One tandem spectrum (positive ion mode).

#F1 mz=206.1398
major [over 50%]: 107.0606 [C6H7N2+], 124.0869 [C6H10N3+], 148.0868 [C8H10N3+] | moderate [15 to 50%]: 59.0610 [C2H7N2+], 83.0608 [C4H7N2+], 165.1134 [C8H13N4+] | minor [up to 15%]: 66.0345 [C4H4N+], 189.1130, 206.1400 [precursor]
Interpretation: Composition C10H16N5+; not identified further. Observed at 8.1 min.

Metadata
Source: Bacillus subtilis
Acquired on: Q Exactive HF
Study design: Bacillus subtilis and Escherichia coli cultures were exposed to a pool of four xenobiotics (sulfamethoxazole, sulfadimethoxine, cyproconazole, asulam) to look for biotransformation products. Samples were taken over a time course, with a control run at each time point.
Preparation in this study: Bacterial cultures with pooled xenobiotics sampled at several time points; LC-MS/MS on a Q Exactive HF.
Time: time point 4
Method: Q Exactive HF
Dataset: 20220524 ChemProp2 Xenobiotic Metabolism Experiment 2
